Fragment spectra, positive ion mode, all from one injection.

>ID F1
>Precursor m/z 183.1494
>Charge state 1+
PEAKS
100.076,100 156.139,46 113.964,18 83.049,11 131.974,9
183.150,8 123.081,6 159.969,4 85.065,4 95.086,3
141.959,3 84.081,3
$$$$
Ion C10H19N2O+, likely [M+H]+ of C10H18N2O; structure open. Eluted at 363 s.
Peak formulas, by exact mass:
83.049 C5H7O+
85.065 C5H9O+
100.076 C5H10NO+
123.081 C8H11O+
156.139 C9H18NO+
183.150 C10H19N2O+ (precursor)

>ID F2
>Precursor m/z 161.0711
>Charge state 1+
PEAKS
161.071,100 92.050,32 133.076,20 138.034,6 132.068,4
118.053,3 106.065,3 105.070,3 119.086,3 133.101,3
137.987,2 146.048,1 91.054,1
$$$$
Ion C9H9N2O+, likely [M+H]+ of C9H8N2O; structure open. Eluted at 364 s.
Peak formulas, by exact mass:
92.050 C6H6N+
105.070 C8H9+
106.065 C7H8N+
118.053 C7H6N2+•
132.068 C8H8N2+•
133.076 C8H9N2+
161.071 C9H9N2O+ (precursor)

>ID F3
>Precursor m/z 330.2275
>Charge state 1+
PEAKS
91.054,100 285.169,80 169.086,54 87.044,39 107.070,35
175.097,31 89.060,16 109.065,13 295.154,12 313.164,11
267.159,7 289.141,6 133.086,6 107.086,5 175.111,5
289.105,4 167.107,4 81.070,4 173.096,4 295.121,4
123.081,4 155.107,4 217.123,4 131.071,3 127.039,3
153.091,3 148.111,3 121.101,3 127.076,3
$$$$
Composition C17H32NO5+; not identified further. Eluted at 369 s.
Peak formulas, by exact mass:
87.044 C4H7O2+
91.054 C7H7+
107.070 C4H11O3+
107.086 C8H11+
109.065 C7H9O+
167.107 C10H15O2+
169.086 C9H13O3+
175.097 C8H15O4+
267.159 C15H23O4+
285.169 C15H25O5+

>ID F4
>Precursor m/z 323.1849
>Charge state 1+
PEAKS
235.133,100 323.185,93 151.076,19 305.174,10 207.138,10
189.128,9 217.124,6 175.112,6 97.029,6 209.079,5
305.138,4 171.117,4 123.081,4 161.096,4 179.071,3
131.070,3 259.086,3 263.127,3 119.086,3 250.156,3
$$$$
Composition C18H27O5+; not identified further. Eluted at 372 s.
Peak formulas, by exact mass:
97.029 C5H5O2+
151.076 C9H11O2+
175.112 C12H15O+
189.128 C13H17O+
207.138 C13H19O2+
217.124 C14H17O2+
235.133 C14H19O3+
323.185 C18H27O5+ (precursor)

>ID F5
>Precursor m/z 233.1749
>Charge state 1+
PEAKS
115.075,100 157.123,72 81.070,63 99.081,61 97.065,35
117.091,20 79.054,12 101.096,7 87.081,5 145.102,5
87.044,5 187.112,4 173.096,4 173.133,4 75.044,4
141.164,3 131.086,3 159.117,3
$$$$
Composition C12H25O4+; not identified further. Eluted at 377 s.
Peak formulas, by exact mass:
79.054 C6H7+
81.070 C6H9+
87.044 C4H7O2+
87.081 C5H11O+
97.065 C6H9O+
99.081 C6H11O+
101.096 C6H13O+
115.075 C6H11O2+
117.091 C6H13O2+
145.102 C11H13+
157.123 C9H17O2+

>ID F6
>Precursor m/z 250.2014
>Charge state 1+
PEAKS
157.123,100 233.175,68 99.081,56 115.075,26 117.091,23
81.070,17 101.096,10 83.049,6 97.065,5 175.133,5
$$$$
Ion C12H28NO4+, likely [M+NH4]+ of C12H24O4; structure open. Eluted at 379 s.
Peak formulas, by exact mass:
81.070 C6H9+
83.049 C5H7O+
97.065 C6H9O+
99.081 C6H11O+
101.096 C6H13O+
115.075 C6H11O2+
117.091 C6H13O2+
157.123 C9H17O2+
175.133 C9H19O3+
233.175 C12H25O4+

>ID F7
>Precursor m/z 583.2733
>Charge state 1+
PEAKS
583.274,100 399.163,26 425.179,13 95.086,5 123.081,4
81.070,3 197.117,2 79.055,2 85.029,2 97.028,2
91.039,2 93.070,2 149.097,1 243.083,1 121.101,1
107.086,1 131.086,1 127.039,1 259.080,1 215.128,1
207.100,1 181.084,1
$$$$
Ion C27H44NaO12+, likely [M+Na]+ of C27H44O12; structure open. Eluted at 381 s.
Peak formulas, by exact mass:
79.055 C6H7+
81.070 C6H9+
85.029 C4H5O2+
91.039 C3H7O3+
93.070 C7H9+
95.086 C7H11+
97.028 C5H5O2+
107.086 C8H11+
121.101 C9H13+
123.081 C8H11O+
127.039 C6H7O3+
131.086 C10H11+
149.097 C10H13O+
197.117 C11H17O3+
259.080 C9H16NaO7+
399.163 C17H28NaO9+
425.179 C19H30NaO9+
583.274 C27H44NaO12+ (precursor)

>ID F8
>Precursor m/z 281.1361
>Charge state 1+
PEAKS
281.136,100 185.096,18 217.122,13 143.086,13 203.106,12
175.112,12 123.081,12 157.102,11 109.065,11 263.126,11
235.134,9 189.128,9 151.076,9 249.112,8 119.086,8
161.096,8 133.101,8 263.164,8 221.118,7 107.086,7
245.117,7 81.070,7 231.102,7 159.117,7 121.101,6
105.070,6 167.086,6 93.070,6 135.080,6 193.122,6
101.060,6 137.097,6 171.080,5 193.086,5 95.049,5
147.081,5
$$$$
Composition C13H22NaO5+; not identified further. This ion alone may not settle the call. Eluted at 386 s.
Peak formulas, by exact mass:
81.070 C6H9+
93.070 C7H9+
95.049 C6H7O+
101.060 C5H9O2+
105.070 C8H9+
107.086 C8H11+
109.065 C7H9O+
119.086 C9H11+
121.101 C9H13+
123.081 C8H11O+
133.101 C10H13+
135.080 C9H11O+
137.097 C9H13O+
143.086 C11H11+
147.081 C10H11O+
151.076 C9H11O2+
157.102 C12H13+
159.117 C12H15+
161.096 C11H13O+
171.080 C12H11O+
175.112 C12H15O+
185.096 C13H13O+
189.128 C13H17O+
193.086 C11H13O3+
193.122 C12H17O2+
203.106 C13H15O2+
221.118 C13H17O3+
263.126 C13H20NaO4+
281.136 C13H22NaO5+ (precursor)

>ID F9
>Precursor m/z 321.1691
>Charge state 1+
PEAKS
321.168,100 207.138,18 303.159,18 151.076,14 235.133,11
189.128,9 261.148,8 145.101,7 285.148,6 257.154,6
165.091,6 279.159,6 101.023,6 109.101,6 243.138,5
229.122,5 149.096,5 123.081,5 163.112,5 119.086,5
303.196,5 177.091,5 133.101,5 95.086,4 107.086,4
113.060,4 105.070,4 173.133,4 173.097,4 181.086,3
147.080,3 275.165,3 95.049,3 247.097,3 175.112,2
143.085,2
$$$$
Composition C18H25O5+; not identified further. Eluted at 387 s.
Peak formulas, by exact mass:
95.049 C6H7O+
95.086 C7H11+
101.023 C4H5O3+
105.070 C8H9+
107.086 C8H11+
109.101 C8H13+
113.060 C6H9O2+
119.086 C9H11+
123.081 C8H11O+
133.101 C10H13+
143.085 C11H11+
145.101 C11H13+
147.080 C10H11O+
149.096 C10H13O+
151.076 C9H11O2+
163.112 C11H15O+
165.091 C10H13O2+
173.097 C12H13O+
173.133 C13H17+
175.112 C12H15O+
177.091 C11H13O2+
181.086 C10H13O3+
189.128 C13H17O+
207.138 C13H19O2+
229.122 C15H17O2+
235.133 C14H19O3+
243.138 C16H19O2+
247.097 C14H15O4+
257.154 C17H21O2+
261.148 C16H21O3+
275.165 C17H23O3+
279.159 C16H23O4+
285.148 C18H21O3+
303.159 C18H23O4+
321.168 C18H25O5+ (precursor)

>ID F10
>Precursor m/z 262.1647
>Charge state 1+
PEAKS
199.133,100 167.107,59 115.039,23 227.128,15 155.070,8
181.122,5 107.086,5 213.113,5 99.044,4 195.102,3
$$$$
Composition C12H24NO5+; not identified further. Eluted at 393 s.
Peak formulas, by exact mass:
99.044 C5H7O2+
107.086 C8H11+
115.039 C5H7O3+
167.107 C10H15O2+
181.122 C11H17O2+
199.133 C11H19O3+
213.113 C11H17O4+
227.128 C12H19O4+

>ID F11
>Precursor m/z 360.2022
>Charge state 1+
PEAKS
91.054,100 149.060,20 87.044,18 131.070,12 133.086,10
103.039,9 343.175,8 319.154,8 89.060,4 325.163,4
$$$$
Ion C17H30NO7+, likely [M+NH4]+ of C17H26O7; structure open. Eluted at 395 s.
Peak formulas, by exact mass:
87.044 C4H7O2+
89.060 C4H9O2+
91.054 C7H7+
103.039 C4H7O3+
131.070 C6H11O3+
133.086 C6H13O3+
149.060 C9H9O2+
343.175 C17H27O7+
Possible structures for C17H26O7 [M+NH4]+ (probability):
11% O=C(COCCOCCOCCOCCO)OCc1ccccc1
8% O=C(O)COCCOCCOCCOCCOCc1ccccc1
81% not listed

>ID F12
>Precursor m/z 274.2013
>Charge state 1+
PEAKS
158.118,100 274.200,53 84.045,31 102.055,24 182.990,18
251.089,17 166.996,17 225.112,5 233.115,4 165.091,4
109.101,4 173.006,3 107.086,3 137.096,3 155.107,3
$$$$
Ion C14H28NO4+, likely [M+H]+ of C14H27NO4; structure open. Eluted at 396 s.
Peak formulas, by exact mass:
84.045 C4H6NO+
102.055 C4H8NO2+
158.118 C8H16NO2+
274.200 C14H28NO4+ (precursor)
Possible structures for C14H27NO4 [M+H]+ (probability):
12% butyl 3-[(3-butoxy-3-oxopropyl)amino]propanoate, CCCCOC(=O)CCNCCC(=O)OCCCC
88% not listed

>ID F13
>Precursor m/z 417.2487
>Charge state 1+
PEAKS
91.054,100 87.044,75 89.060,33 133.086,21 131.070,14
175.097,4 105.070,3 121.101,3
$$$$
Composition C21H37O8+; not identified further. This ion alone may not settle the call. Eluted at 401 s.
Peak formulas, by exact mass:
87.044 C4H7O2+
89.060 C4H9O2+
91.054 C7H7+
131.070 C6H11O3+
133.086 C6H13O3+

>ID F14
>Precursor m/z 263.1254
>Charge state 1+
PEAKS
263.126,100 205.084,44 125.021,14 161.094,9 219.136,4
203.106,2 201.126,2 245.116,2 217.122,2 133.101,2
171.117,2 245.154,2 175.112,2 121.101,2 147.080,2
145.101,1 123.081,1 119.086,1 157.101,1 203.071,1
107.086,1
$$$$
Ion C13H20NaO4+, likely [M+Na]+ of C13H20O4; structure open. Eluted at 401 s.
Peak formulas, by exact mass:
125.021 C4H6NaO3+
161.094 C9H14NaO+
201.126 C12H18NaO+
203.106 C13H15O2+
205.084 C10H14NaO3+
219.136 C12H20NaO2+
263.126 C13H20NaO4+ (precursor)

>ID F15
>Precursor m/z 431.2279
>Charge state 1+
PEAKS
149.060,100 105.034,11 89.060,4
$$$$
Tentative composition C21H35O9+. This ion alone may not settle the call. Eluted at 406 s.
Peak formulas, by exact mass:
105.034 C7H5O+
149.060 C9H9O2+

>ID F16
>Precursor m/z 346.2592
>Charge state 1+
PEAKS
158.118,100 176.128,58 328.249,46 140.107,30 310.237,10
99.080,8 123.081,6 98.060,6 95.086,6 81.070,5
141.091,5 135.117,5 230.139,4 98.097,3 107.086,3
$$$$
Ion C18H36NO5+, likely [M+H]+ of C18H35NO5; structure open. Eluted at 408 s.
Peak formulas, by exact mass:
81.070 C6H9+
95.086 C7H11+
98.060 C5H8NO+
99.080 C6H11O+
123.081 C8H11O+
135.117 C10H15+
140.107 C8H14NO+
141.091 C8H13O2+
158.118 C8H16NO2+
176.128 C8H18NO3+
310.237 C18H32NO3+
328.249 C18H34NO4+

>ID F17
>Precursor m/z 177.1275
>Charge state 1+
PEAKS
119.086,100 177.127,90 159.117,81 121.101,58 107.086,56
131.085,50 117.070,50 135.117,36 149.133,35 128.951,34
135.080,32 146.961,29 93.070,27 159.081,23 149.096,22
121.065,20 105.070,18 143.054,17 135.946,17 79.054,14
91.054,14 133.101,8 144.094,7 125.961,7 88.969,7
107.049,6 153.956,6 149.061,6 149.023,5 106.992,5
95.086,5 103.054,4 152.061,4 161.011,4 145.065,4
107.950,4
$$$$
Composition C12H17O+; not identified further. Eluted at 409 s.
Peak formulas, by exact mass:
79.054 C6H7+
91.054 C7H7+
93.070 C7H9+
95.086 C7H11+
103.054 C8H7+
105.070 C8H9+
107.049 C7H7O+
107.086 C8H11+
117.070 C9H9+
119.086 C9H11+
121.065 C8H9O+
121.101 C9H13+
131.085 C10H11+
133.101 C10H13+
135.080 C9H11O+
135.117 C10H15+
149.096 C10H13O+
149.133 C11H17+
159.117 C12H15+
177.127 C12H17O+ (precursor)

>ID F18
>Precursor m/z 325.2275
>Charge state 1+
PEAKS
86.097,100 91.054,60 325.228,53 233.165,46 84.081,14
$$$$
Composition C21H29N2O+; not identified further. Class: Carboxylic acids and derivatives. Eluted at 413 s.
Peak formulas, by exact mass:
84.081 C5H10N+
86.097 C5H12N+
91.054 C7H7+
233.165 C14H21N2O+
325.228 C21H29N2O+ (precursor)

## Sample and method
Organism: Pseudo-nitzschia multiseries
Instrument: Q-Exactive
Material: culture dissolved organic matter
Extract: unfiltered
Dataset: Pseudonitzschia Metabolomes
Repository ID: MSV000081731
